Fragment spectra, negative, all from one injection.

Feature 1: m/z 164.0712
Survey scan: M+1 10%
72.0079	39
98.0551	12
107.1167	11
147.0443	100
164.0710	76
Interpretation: Composition C9H10NO2-; not identified further. Likely class: Carboxylic acids and derivatives. tR 129 s. Energy setting: 57.
Annotated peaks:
72.0079: C2H2NO2- (C7H8 lost)
147.0443: C9H7O2- (NH3 lost)
164.0710: precursor

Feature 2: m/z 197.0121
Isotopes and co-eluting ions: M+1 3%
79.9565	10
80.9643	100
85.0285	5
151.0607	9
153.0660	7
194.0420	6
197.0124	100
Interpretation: C5H9O6S-; most likely C5H10O6S as [M-H]-. No structure assigned. tR 130 s. Energy setting: 57.
Annotated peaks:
80.9643: HO3S-
85.0285: C4H5O2-
197.0124: precursor

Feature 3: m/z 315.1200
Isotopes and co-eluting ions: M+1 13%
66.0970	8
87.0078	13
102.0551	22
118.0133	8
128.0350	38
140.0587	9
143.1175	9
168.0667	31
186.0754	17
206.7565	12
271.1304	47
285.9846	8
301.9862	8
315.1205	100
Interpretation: C13H19N2O7-; most likely C13H20N2O7 as [M-H]-. No structure assigned. tR 132 s. Energy setting: 57.
Annotated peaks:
87.0078: C3H3O3-
102.0551: C4H8NO2-
118.0133: C3H4NO4-
128.0350: C5H6NO3-
143.1175: C7H15N2O-
168.0667: C8H10NO3-
186.0754: C8H12NO4-
271.1304: C12H19N2O5- (CO2 lost)
315.1205: precursor
Structure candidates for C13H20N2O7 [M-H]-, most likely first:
CC(=O)C(=O)NC(C(=O)NC(CCC(=O)O)C(=O)O)C(C)C (in silico): 11%
something else: 89%

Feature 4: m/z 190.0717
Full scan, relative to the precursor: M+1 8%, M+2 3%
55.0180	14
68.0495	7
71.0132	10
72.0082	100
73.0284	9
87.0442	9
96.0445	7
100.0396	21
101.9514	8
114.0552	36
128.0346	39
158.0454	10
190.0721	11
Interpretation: C7H12NO5-; most likely C7H13NO5 as [M-H]-. No structure assigned. tR 128 s. Energy setting: 57.
Annotated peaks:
55.0180: C3H3O-
68.0495: C4H6N-
71.0132: C3H3O2-
72.0082: C2H2NO2-
73.0284: C3H5O2-
87.0442: C4H7O2-
96.0445: C5H6NO- (C2H6O4 lost)
100.0396: C4H6NO2- (C3H6O3 lost)
114.0552: C5H8NO2- (C2H4O3 lost)
128.0346: C5H6NO3- (C2H6O2 lost)
158.0454: C6H8NO4- (CH4O lost)
190.0721: precursor
Structure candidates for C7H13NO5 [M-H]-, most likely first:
COC(=O)C(C)NC(CO)C(=O)O (in silico): 7%
COC(=O)C(CO)NC(C)C(=O)O (in silico): 3%
something else: 90%

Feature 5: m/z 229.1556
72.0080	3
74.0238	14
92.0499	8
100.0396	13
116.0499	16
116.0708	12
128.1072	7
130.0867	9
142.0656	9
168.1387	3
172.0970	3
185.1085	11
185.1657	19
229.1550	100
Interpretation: C11H21N2O3-; most likely C11H22N2O3 as [M-H]-. No structure assigned. tR 130 s. Energy setting: 57.
Annotated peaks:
72.0080: C2H2NO2-
74.0238: C2H4NO2-
92.0499: C6H6N-
100.0396: C4H6NO2-
116.0499: C8H6N-
116.0708: C5H10NO2-
128.1072: C7H14NO-
130.0867: C6H12NO2- (C5H9NO lost)
168.1387: C10H18NO- (CH3NO2 lost)
172.0970: C8H14NO3- (C3H7N lost)
185.1657: C10H21N2O- (CO2 lost)
229.1550: precursor
Structure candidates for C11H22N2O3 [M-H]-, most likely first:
Valylleucine, CC(C)CC(NC(=O)C(N)C(C)C)C(=O)O: 10%
ValylIsoleucine, CCC(C)C(NC(=O)C(N)C(C)C)C(=O)O: 6%
2-(3-aminopentanoylamino)-4-methylpentanoic acid, CCC(N)CC(=O)NC(CC(C)C)C(=O)O: 3%
something else: 81%

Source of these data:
Instrument: Thermo Q Exactive HF hybrid Orbitrap
Run type: pooled QC
This injection: factor: Pool; chromatography: HILIC; ACQUITY UPLC BEH Amide (150 x 2.1mm,1.7um); material: Media
Title: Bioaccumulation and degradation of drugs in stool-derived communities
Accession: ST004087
